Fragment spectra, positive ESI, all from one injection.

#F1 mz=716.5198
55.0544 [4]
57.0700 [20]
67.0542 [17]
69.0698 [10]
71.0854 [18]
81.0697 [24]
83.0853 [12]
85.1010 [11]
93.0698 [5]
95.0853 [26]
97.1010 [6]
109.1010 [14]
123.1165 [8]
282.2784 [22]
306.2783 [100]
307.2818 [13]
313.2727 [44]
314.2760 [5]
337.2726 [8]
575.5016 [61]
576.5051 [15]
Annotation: Fragments are those of a phosphatidylethanolamine. Mass fits PE 34:2, C39H74NO8P, as [M+H]+. RT = 8.9 min.
Peak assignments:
- 55.0544 C4H7+
- 57.0700 C4H9+
- 67.0542 C5H7+
- 69.0698 C5H9+
- 71.0854 C5H11+
- 81.0697 C6H9+
- 83.0853 C6H11+
- 85.1010 C6H13+
- 93.0698 C7H9+
- 95.0853 C7H11+
- 97.1010 C7H13+
- 109.1010 C8H13+
- 123.1165 C9H15+
- 282.2784 C18H36NO+
- 306.2783 C20H36NO+
- 313.2727 C19H37O3+
- 337.2726 C21H37O3+
- 575.5016 C37H67O4+

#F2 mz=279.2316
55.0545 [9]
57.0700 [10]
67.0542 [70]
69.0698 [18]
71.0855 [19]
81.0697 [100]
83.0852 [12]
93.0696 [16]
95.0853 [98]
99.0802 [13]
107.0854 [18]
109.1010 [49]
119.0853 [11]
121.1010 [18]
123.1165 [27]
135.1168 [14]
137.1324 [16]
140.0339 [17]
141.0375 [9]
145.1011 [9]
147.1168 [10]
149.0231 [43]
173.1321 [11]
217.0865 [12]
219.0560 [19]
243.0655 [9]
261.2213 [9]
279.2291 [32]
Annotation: The ion is C18H31O2+. (p = 1.00). RT = 8.9 min.
Peak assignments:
- 55.0545 C4H7+
- 57.0700 C4H9+
- 67.0542 C5H7+
- 69.0698 C5H9+
- 71.0855 C5H11+
- 81.0697 C6H9+
- 83.0852 C6H11+
- 93.0696 C7H9+
- 95.0853 C7H11+
- 99.0802 C6H11O+
- 107.0854 C8H11+
- 109.1010 C8H13+
- 119.0853 C9H11+
- 121.1010 C9H13+
- 123.1165 C9H15+
- 135.1168 C10H15+
- 137.1324 C10H17+
- 145.1011 C11H13+
- 147.1168 C11H15+
- 261.2213 C18H29O+
- 279.2291 C18H31O2+ (precursor)

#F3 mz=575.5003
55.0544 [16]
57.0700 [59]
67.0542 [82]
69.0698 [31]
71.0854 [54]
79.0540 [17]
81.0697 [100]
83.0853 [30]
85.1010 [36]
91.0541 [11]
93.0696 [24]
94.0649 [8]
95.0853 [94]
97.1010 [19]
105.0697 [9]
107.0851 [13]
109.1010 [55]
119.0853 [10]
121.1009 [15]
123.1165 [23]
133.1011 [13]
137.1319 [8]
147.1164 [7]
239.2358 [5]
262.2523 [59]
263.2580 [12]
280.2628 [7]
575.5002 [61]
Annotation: Formula only (level 4): ion C37H67O4+; adduct uncertain. Co-elutes with F1, which gives this ion as a fragment: possibly formed in the source. RT = 9.0 min.
Peak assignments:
- 55.0544 C4H7+
- 57.0700 C4H9+
- 67.0542 C5H7+
- 69.0698 C5H9+
- 71.0854 C5H11+
- 79.0540 C6H7+
- 81.0697 C6H9+
- 83.0853 C6H11+
- 85.1010 C6H13+
- 91.0541 C7H7+
- 93.0696 C7H9+
- 95.0853 C7H11+
- 97.1010 C7H13+
- 105.0697 C8H9+
- 107.0851 C8H11+
- 109.1010 C8H13+
- 119.0853 C9H11+
- 121.1009 C9H13+
- 123.1165 C9H15+
- 133.1011 C10H13+
- 137.1319 C10H17+
- 147.1164 C11H15+
- 239.2358 C16H31O+
- 575.5002 C37H67O4+ (precursor)

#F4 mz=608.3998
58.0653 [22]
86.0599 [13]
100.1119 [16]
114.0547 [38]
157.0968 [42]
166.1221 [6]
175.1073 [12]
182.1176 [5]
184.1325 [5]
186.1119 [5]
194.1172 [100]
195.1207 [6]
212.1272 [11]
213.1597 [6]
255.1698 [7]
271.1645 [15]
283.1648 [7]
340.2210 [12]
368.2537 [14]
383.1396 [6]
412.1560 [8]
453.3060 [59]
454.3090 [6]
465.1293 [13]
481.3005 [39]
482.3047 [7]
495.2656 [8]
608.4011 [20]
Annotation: Likely formula C31H53N5O7 ([M+H]+, ion C31H54N5O7+). Class: Peptidomimetics. (p = 0.99). RT = 8.8 min.
Peak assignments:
- 58.0653 C3H8N+
- 86.0599 C4H8NO+
- 100.1119 C6H14N+
- 114.0547 C5H8NO2+
- 157.0968 C7H13N2O2+
- 166.1221 C10H16NO+
- 175.1073 C7H15N2O3+
- 182.1176 C10H16NO2+
- 184.1325 C10H18NO2+
- 186.1119 C9H16NO3+
- 194.1172 C11H16NO2+
- 212.1272 C11H18NO3+
- 213.1597 C11H21N2O2+
- 255.1698 C13H23N2O3+
- 271.1645 C13H23N2O4+
- 283.1648 C14H23N2O4+
- 368.2537 C19H34N3O4+
- 453.3060 C23H41N4O5+
- 481.3005 C24H41N4O6+
- 608.4011 C31H54N5O7+ (precursor)
Ranked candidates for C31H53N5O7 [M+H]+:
- CCC(C)C1NC(=O)C2CCCN2C(=O)C(C(C)CC)OC(=O)CCNC(=O)C(C)N(C)C(=O)C(C(C)CC)N(C)C1=O: 7%
- CCC(C)C1N=C(O)C2CCCN2C(=O)C(CC(C)C)OC(=O)CCN=C(O)C(C)N(C)C(=O)C(C(C)CC)N(C)C1=O: 6%
- not listed: 87%

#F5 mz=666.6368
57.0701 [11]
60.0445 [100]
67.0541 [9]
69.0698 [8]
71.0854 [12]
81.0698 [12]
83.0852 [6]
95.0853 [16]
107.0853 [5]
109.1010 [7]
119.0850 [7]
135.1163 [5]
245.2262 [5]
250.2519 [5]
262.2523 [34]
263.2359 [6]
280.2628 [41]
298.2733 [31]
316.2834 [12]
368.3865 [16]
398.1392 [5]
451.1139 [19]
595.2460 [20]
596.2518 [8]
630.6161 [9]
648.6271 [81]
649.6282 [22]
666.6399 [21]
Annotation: Likely formula C42H83NO4 ([M+H]+, ion C42H84NO4+). (p = 0.97). RT = 8.9 min.
Peak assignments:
- 57.0701 C4H9+
- 60.0445 C2H6NO+
- 67.0541 C5H7+
- 69.0698 C5H9+
- 71.0854 C5H11+
- 81.0698 C6H9+
- 83.0852 C6H11+
- 95.0853 C7H11+
- 107.0853 C8H11+
- 109.1010 C8H13+
- 119.0850 C9H11+
- 135.1163 C10H15+
- 245.2262 C18H29+
- 250.2519 C17H32N+
- 262.2523 C18H32N+
- 263.2359 C18H31O+
- 280.2628 C18H34NO+
- 298.2733 C18H36NO2+
- 316.2834 C18H38NO3+
- 368.3865 C24H50NO+
- 630.6161 C42H80NO2+
- 648.6271 C42H82NO3+
- 666.6399 C42H84NO4+ (precursor)

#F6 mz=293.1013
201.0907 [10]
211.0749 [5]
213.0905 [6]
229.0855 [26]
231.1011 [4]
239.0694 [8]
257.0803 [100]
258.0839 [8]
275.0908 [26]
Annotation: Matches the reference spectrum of Altenuene. Formula C15H16O6, ion [M+H]+, structure COc1cc(O)c2c(c1)C1=CC(O)C(O)CC1(C)OC2=O. Compound class: Organoheterocyclic compounds / Benzopyrans. RT = 8.9 min.
Peak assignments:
- 201.0907 C13H13O2+
- 211.0749 C14H11O2+
- 213.0905 C14H13O2+
- 229.0855 C14H13O3+
- 231.1011 C14H15O3+
- 239.0694 C15H11O3+
- 257.0803 C15H13O4+
- 275.0908 C15H15O5+

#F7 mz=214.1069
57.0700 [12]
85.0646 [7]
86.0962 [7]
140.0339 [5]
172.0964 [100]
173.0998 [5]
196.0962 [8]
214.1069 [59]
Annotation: The ion is C10H16NO4+. Possibly formed in the source. (p = 1.00). RT = 8.8 min.
Peak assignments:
- 57.0700 C4H9+
- 85.0646 C5H9O+
- 86.0962 C5H12N+
- 140.0339 C6H6NO3+
- 172.0964 C8H14NO3+
- 196.0962 C10H14NO3+
- 214.1069 C10H16NO4+ (precursor)

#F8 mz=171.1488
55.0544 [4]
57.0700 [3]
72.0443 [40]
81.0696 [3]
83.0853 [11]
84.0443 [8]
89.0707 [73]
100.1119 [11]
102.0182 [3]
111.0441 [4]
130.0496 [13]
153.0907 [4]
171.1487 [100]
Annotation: Likely formula C9H18N2O ([M+H]+, ion C9H19N2O+). (p = 0.94). RT = 8.8 min.
Peak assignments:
- 55.0544 C4H7+
- 57.0700 C4H9+
- 72.0443 C3H6NO+
- 81.0696 C6H9+
- 83.0853 C6H11+
- 84.0443 C4H6NO+
- 89.0707 C3H9N2O+
- 100.1119 C6H14N+
- 171.1487 C9H19N2O+ (precursor)
Ranked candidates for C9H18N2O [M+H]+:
- 3-Cyclohexyl-1,1-dimethylurea, CN(C)C(=O)NC1CCCCC1: 14%
- not listed: 86%

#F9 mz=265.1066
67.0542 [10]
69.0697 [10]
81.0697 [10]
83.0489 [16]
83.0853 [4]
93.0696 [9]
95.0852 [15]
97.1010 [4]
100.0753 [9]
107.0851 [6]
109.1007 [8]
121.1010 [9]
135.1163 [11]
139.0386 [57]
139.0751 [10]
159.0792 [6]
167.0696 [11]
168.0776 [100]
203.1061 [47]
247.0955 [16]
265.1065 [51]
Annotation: The ion is C14H17O5+. (p = 1.00). RT = 8.8 min.
Peak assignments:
- 67.0542 C5H7+
- 69.0697 C5H9+
- 81.0697 C6H9+
- 83.0489 C5H7O+
- 83.0853 C6H11+
- 93.0696 C7H9+
- 95.0852 C7H11+
- 97.1010 C7H13+
- 107.0851 C8H11+
- 109.1007 C8H13+
- 121.1010 C9H13+
- 135.1163 C10H15+
- 139.0386 C7H7O3+
- 139.0751 C8H11O2+
- 159.0792 C11H11O+
- 167.0696 C9H11O3+
- 168.0776 C9H12O3+•
- 203.1061 C13H15O2+
- 247.0955 C14H15O4+
- 265.1065 C14H17O5+ (precursor)

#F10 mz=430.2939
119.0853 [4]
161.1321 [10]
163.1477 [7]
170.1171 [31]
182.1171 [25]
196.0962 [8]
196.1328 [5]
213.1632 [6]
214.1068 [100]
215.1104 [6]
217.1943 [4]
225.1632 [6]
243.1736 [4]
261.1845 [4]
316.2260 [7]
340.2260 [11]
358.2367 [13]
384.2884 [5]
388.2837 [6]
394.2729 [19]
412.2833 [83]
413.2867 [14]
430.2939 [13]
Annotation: [M+H]+ of C26H39NO4; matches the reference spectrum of CCC(C)c1c(O)c(C(=O)C2C3C(C)CC(C)CC3C=CC2C2(C)OC2C)c(O)n1C. RT = 8.8 min.
Peak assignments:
- 119.0853 C9H11+
- 161.1321 C12H17+
- 163.1477 C12H19+
- 170.1171 C9H16NO2+ (piece *c1c(O)c(C(C)CC)n(C)c1O)
- 182.1171 C10H16NO2+
- 196.0962 C10H14NO3+ (piece *C(=O)c1c(O)c(C(C)CC)n(C)c1O)
- 196.1328 C11H18NO2+
- 213.1632 C16H21+
- 214.1068 C10H16NO4+
- 217.1943 C16H25+
- 225.1632 C17H21+
- 243.1736 C17H23O+
- 261.1845 C17H25O2+ (piece *C(=O)C1C2C(C)CC(C)CC2C=CC1C1(C)OC1C)
- 316.2260 C20H30NO2+
- 340.2260 C22H30NO2+
- 358.2367 C22H32NO3+ (piece *C1C=CC2CC(C)CC(C)C2C1C(=O)c1c(O)c(C(C)CC)n(C)c1O)
- 384.2884 C25H38NO2+
- 388.2837 C24H38NO3+
- 394.2729 C26H36NO2+
- 412.2833 C26H38NO3+
- 430.2939 C26H40NO4+ (precursor)

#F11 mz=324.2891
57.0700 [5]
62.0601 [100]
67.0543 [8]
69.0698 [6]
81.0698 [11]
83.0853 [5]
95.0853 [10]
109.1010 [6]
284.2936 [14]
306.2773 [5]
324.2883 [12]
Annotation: Lipid NAE 18:2 (C20H37NO2, [M+H]+); chains and positions are not fixed. (p = 0.97). RT = 8.8 min.
Peak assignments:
- 57.0700 C4H9+
- 62.0601 C2H8NO+
- 67.0543 C5H7+
- 69.0698 C5H9+
- 81.0698 C6H9+
- 83.0853 C6H11+
- 95.0853 C7H11+
- 109.1010 C8H13+
- 306.2773 C20H36NO+
- 324.2883 C20H38NO2+ (precursor)

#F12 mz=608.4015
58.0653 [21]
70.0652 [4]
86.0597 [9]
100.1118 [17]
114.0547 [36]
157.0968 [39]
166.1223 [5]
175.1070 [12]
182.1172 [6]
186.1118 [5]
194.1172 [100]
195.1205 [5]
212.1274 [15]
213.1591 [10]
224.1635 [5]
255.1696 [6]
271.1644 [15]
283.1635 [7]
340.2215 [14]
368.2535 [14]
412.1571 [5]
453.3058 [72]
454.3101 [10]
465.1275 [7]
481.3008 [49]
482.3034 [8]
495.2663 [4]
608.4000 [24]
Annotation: Likely formula C31H53N5O7 ([M+H]+, ion C31H54N5O7+). Class: Peptidomimetics. (p = 1.00). RT = 9.0 min.
Peak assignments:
- 58.0653 C3H8N+
- 70.0652 C4H8N+
- 86.0597 C4H8NO+
- 100.1118 C6H14N+
- 114.0547 C5H8NO2+
- 157.0968 C7H13N2O2+
- 166.1223 C10H16NO+
- 175.1070 C7H15N2O3+
- 182.1172 C10H16NO2+
- 186.1118 C9H16NO3+
- 194.1172 C11H16NO2+
- 212.1274 C11H18NO3+
- 213.1591 C11H21N2O2+
- 224.1635 C13H22NO2+
- 255.1696 C13H23N2O3+
- 271.1644 C13H23N2O4+
- 340.2215 C17H30N3O4+
- 368.2535 C19H34N3O4+
- 453.3058 C23H41N4O5+
- 481.3008 C24H41N4O6+
- 608.4000 C31H54N5O7+ (precursor)
Ranked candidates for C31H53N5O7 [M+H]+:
- CCC(C)C1NC(=O)C2CCCN2C(=O)C(C(C)CC)OC(=O)CCNC(=O)C(C)N(C)C(=O)C(C(C)CC)N(C)C1=O: 7%
- CCC(C)C1N=C(O)C2CCCN2C(=O)C(CC(C)C)OC(=O)CCN=C(O)C(C)N(C)C(=O)C(C(C)CC)N(C)C1=O: 6%
- not listed: 87%

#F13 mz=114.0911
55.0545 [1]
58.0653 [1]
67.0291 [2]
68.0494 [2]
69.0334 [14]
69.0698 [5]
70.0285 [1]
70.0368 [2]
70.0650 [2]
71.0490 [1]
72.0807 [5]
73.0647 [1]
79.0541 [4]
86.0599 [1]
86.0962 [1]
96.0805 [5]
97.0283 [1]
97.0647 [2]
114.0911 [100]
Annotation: The ion is C6H12NO+. (p = 1.00). RT = 8.9 min.
Peak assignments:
- 55.0545 C4H7+
- 58.0653 C3H8N+
- 68.0494 C4H6N+
- 69.0334 C4H5O+
- 69.0698 C5H9+
- 70.0285 C3H4NO+
- 70.0650 C4H8N+
- 71.0490 C4H7O+
- 72.0807 C4H10N+
- 73.0647 C4H9O+
- 79.0541 C6H7+
- 86.0599 C4H8NO+
- 86.0962 C5H12N+
- 96.0805 C6H10N+
- 97.0647 C6H9O+
- 114.0911 C6H12NO+ (precursor)

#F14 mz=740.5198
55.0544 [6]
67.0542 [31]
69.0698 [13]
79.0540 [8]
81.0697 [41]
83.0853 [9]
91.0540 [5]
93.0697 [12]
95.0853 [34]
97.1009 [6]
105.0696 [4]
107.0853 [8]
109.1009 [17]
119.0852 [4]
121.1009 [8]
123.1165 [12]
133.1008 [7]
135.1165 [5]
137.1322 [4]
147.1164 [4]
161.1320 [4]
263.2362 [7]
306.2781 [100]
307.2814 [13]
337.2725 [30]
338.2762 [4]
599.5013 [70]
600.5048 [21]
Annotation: PE 36:4, C41H74NO8P, [M+H]+; phosphatidylethanolamine by its class-specific fragments. Sum composition; the individual chains are not resolved. RT = 8.9 min.
Peak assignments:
- 55.0544 C4H7+
- 67.0542 C5H7+
- 69.0698 C5H9+
- 79.0540 C6H7+
- 81.0697 C6H9+
- 83.0853 C6H11+
- 91.0540 C7H7+
- 93.0697 C7H9+
- 95.0853 C7H11+
- 97.1009 C7H13+
- 105.0696 C8H9+
- 107.0853 C8H11+
- 109.1009 C8H13+
- 119.0852 C9H11+
- 121.1009 C9H13+
- 123.1165 C9H15+
- 133.1008 C10H13+
- 135.1165 C10H15+
- 137.1322 C10H17+
- 147.1164 C11H15+
- 161.1320 C12H17+
- 263.2362 C18H31O+
- 306.2781 C20H36NO+
- 337.2725 C21H37O3+
- 599.5013 C39H67O4+

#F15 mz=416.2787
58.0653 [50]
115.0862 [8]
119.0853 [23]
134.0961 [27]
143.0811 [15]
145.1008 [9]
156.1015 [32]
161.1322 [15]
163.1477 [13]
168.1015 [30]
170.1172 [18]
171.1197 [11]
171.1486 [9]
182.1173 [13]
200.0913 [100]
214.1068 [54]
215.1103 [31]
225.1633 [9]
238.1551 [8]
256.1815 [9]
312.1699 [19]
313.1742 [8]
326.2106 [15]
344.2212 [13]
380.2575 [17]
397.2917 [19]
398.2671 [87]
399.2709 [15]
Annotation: Likely formula C25H37NO4 ([M+H]+, ion C25H38NO4+). (p = 0.97). RT = 9.0 min.
Peak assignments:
- 58.0653 C3H8N+
- 119.0853 C9H11+
- 134.0961 C9H12N+
- 145.1008 C11H13+
- 156.1015 C8H14NO2+
- 161.1322 C12H17+
- 163.1477 C12H19+
- 168.1015 C9H14NO2+
- 170.1172 C9H16NO2+
- 182.1173 C10H16NO2+
- 200.0913 C9H14NO4+
- 214.1068 C10H16NO4+
- 225.1633 C17H21+
- 326.2106 C21H28NO2+
- 344.2212 C21H30NO3+
- 380.2575 C25H34NO2+
- 398.2671 C25H36NO3+
Ranked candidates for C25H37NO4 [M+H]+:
- CC1CC(C)C2C(C=CC(C3(C)OC3C)C2C(=O)C2=C(O)C(C(C)C)N(C)C2=O)C1: 27%
- not listed: 73%

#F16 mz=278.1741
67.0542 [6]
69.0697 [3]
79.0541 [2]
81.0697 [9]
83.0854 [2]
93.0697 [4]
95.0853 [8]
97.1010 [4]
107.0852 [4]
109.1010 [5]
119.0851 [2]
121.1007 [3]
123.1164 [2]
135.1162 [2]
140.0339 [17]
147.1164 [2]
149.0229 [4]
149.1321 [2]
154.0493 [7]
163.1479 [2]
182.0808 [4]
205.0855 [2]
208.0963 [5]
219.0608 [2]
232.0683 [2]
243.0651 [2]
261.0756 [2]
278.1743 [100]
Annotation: Likely formula C16H23NO3 ([M+H]+, ion C16H24NO3+). (p = 0.99). RT = 8.8 min.
Peak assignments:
- 67.0542 C5H7+
- 69.0697 C5H9+
- 79.0541 C6H7+
- 81.0697 C6H9+
- 83.0854 C6H11+
- 93.0697 C7H9+
- 95.0853 C7H11+
- 97.1010 C7H13+
- 107.0852 C8H11+
- 109.1010 C8H13+
- 119.0851 C9H11+
- 121.1007 C9H13+
- 123.1164 C9H15+
- 135.1162 C10H15+
- 140.0339 C6H6NO3+
- 147.1164 C11H15+
- 149.0229 C8H5O3+
- 149.1321 C11H17+
- 154.0493 C7H8NO3+
- 163.1479 C12H19+
- 182.0808 C9H12NO3+
- 205.0855 C12H13O3+
- 208.0963 C11H14NO3+
- 278.1743 C16H24NO3+ (precursor)
Ranked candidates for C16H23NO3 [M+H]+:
- Cordypyridone B, C=CC1(C)CC(C)CC(C)C1c1c(O)ccn(O)c1=O: 18%
- CC1CC(C)C2c3c(ccn(O)c3=O)OC(C)C2(C)C1: 8%
- Asperpyridone A, COn1ccc2c(c1=O)C1C(C)CC(C)CC1C(C)O2: 4%
- Hypocrellutin A, CC1CC(C)C2c3c(ccn(O)c3=O)OC(C)(C1)C2C: 4%
- Methyl pyridoxatin, C=CC1CC(C)CC(C)C1c1c(O)ccn(OC)c1=O: 3%
- not listed: 63%

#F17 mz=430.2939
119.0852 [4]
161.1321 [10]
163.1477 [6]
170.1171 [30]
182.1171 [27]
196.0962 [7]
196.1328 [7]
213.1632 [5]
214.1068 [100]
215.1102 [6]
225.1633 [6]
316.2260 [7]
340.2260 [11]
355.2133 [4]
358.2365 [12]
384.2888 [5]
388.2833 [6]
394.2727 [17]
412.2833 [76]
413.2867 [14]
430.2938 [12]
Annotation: C26H39NO4, [M+H]+, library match (level 2). SMILES CCC(C)c1c(O)c(C(=O)C2C3C(C)CC(C)CC3C=CC2C2(C)OC2C)c(O)n1C. RT = 9.0 min.
Peak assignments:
- 119.0852 C9H11+
- 161.1321 C12H17+
- 163.1477 C12H19+
- 170.1171 C9H16NO2+ (piece *c1c(O)c(C(C)CC)n(C)c1O)
- 182.1171 C10H16NO2+
- 196.0962 C10H14NO3+ (piece *C(=O)c1c(O)c(C(C)CC)n(C)c1O)
- 196.1328 C11H18NO2+
- 213.1632 C16H21+
- 214.1068 C10H16NO4+
- 225.1633 C17H21+
- 316.2260 C20H30NO2+
- 340.2260 C22H30NO2+
- 358.2365 C22H32NO3+ (piece *C1C=CC2CC(C)CC(C)C2C1C(=O)c1c(O)c(C(C)CC)n(C)c1O)
- 384.2888 C25H38NO2+
- 388.2833 C24H38NO3+
- 394.2727 C26H36NO2+
- 412.2833 C26H38NO3+
- 430.2938 C26H40NO4+ (precursor)

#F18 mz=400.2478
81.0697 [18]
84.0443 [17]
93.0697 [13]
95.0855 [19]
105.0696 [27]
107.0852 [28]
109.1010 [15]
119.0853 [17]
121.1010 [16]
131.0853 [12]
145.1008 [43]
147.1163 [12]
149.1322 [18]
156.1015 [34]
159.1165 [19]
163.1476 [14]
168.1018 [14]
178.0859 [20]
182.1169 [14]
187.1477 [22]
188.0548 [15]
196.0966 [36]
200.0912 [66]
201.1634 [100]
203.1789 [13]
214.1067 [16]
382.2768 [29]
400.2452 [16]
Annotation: Likely formula C24H33NO4 ([M+H]+, ion C24H34NO4+). (p = 0.98). RT = 8.9 min.
Peak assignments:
- 81.0697 C6H9+
- 84.0443 C4H6NO+
- 93.0697 C7H9+
- 95.0855 C7H11+
- 105.0696 C8H9+
- 107.0852 C8H11+
- 109.1010 C8H13+
- 119.0853 C9H11+
- 121.1010 C9H13+
- 131.0853 C10H11+
- 145.1008 C11H13+
- 147.1163 C11H15+
- 149.1322 C11H17+
- 156.1015 C8H14NO2+
- 159.1165 C12H15+
- 163.1476 C12H19+
- 168.1018 C9H14NO2+
- 178.0859 C10H12NO2+
- 182.1169 C10H16NO2+
- 187.1477 C14H19+
- 196.0966 C10H14NO3+
- 200.0912 C9H14NO4+
- 201.1634 C15H21+
- 203.1789 C15H23+
- 214.1067 C10H16NO4+
- 400.2452 C24H34NO4+ (precursor)
Ranked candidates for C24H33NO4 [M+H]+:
- CC=CC=CC1C=CC2CC(C)CCC2C1(C)C(=O)C1C(=O)NC(C(C)O)C1=O: 17%
- CC=CC=CC1C=CC2CC(C)CCC2C1(C)C(=O)C1=C(O)C(CO)N(C)C1=O (in silico): 7%
- not listed: 76%

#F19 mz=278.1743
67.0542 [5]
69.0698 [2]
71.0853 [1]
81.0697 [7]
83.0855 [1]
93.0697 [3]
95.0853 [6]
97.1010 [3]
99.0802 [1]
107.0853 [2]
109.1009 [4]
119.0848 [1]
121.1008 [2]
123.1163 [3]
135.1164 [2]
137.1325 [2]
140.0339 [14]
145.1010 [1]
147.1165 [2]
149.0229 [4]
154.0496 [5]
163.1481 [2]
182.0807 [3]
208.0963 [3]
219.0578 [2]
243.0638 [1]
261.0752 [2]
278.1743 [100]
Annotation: Likely formula C16H23NO3 ([M+H]+, ion C16H24NO3+). (p = 0.99). RT = 9.0 min.
Peak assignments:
- 67.0542 C5H7+
- 69.0698 C5H9+
- 71.0853 C5H11+
- 81.0697 C6H9+
- 83.0855 C6H11+
- 93.0697 C7H9+
- 95.0853 C7H11+
- 97.1010 C7H13+
- 99.0802 C6H11O+
- 107.0853 C8H11+
- 109.1009 C8H13+
- 119.0848 C9H11+
- 121.1008 C9H13+
- 123.1163 C9H15+
- 135.1164 C10H15+
- 137.1325 C10H17+
- 140.0339 C6H6NO3+
- 145.1010 C11H13+
- 147.1165 C11H15+
- 149.0229 C8H5O3+
- 154.0496 C7H8NO3+
- 163.1481 C12H19+
- 182.0807 C9H12NO3+
- 208.0963 C11H14NO3+
- 278.1743 C16H24NO3+ (precursor)
Ranked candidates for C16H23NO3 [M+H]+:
- Cordypyridone B, C=CC1(C)CC(C)CC(C)C1c1c(O)ccn(O)c1=O: 18%
- CC1CC(C)C2c3c(ccn(O)c3=O)OC(C)C2(C)C1: 8%
- Asperpyridone A, COn1ccc2c(c1=O)C1C(C)CC(C)CC1C(C)O2: 4%
- Hypocrellutin A, CC1CC(C)C2c3c(ccn(O)c3=O)OC(C)(C1)C2C: 4%
- Methyl pyridoxatin, C=CC1CC(C)CC(C)C1c1c(O)ccn(OC)c1=O: 3%
- not listed: 63%

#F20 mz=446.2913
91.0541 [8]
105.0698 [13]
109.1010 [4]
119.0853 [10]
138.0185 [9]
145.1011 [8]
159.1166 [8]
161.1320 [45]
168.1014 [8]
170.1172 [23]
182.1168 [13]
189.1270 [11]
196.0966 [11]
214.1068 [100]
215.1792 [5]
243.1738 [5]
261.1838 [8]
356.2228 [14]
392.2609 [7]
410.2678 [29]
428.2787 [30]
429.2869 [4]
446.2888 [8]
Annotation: Likely formula C26H39NO5 ([M+H]+, ion C26H40NO5+). (p = 0.96). RT = 8.8 min.
Peak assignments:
- 91.0541 C7H7+
- 105.0698 C8H9+
- 109.1010 C8H13+
- 119.0853 C9H11+
- 138.0185 C6H4NO3+
- 145.1011 C11H13+
- 159.1166 C12H15+
- 161.1320 C12H17+
- 168.1014 C9H14NO2+
- 170.1172 C9H16NO2+
- 182.1168 C10H16NO2+
- 189.1270 C13H17O+
- 196.0966 C10H14NO3+
- 214.1068 C10H16NO4+
- 215.1792 C16H23+
- 243.1738 C17H23O+
- 261.1838 C17H25O2+
- 410.2678 C26H36NO3+
- 428.2787 C26H38NO4+
- 446.2888 C26H40NO5+ (precursor)

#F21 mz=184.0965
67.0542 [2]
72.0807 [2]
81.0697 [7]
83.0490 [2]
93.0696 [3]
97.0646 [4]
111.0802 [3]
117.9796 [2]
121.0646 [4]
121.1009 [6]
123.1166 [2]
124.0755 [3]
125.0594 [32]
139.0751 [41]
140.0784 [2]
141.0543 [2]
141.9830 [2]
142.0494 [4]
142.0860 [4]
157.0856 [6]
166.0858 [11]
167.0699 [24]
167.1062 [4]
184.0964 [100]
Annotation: The ion is C9H14NO3+. (p = 1.00). RT = 8.8 min.
Peak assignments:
- 67.0542 C5H7+
- 72.0807 C4H10N+
- 81.0697 C6H9+
- 83.0490 C5H7O+
- 93.0696 C7H9+
- 97.0646 C6H9O+
- 111.0802 C7H11O+
- 121.0646 C8H9O+
- 124.0755 C7H10NO+
- 125.0594 C7H9O2+
- 139.0751 C8H11O2+
- 141.0543 C7H9O3+
- 142.0494 C6H8NO3+
- 142.0860 C7H12NO2+
- 157.0856 C8H13O3+
- 166.0858 C9H12NO2+
- 167.0699 C9H11O3+
- 184.0964 C9H14NO3+ (precursor)

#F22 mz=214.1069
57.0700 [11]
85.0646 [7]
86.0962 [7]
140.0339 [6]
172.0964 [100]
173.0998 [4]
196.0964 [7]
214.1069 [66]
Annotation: The ion is C10H16NO4+. Possibly formed in the source. (p = 1.00). RT = 9.0 min.
Peak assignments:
- 57.0700 C4H9+
- 85.0646 C5H9O+
- 86.0962 C5H12N+
- 140.0339 C6H6NO3+
- 172.0964 C8H14NO3+
- 196.0964 C10H14NO3+
- 214.1069 C10H16NO4+ (precursor)

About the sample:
Instrument: Q Exactive
Run type: pooled QC
Method: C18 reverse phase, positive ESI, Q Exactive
Dataset: Chemical and Genetic Fungal Diversity
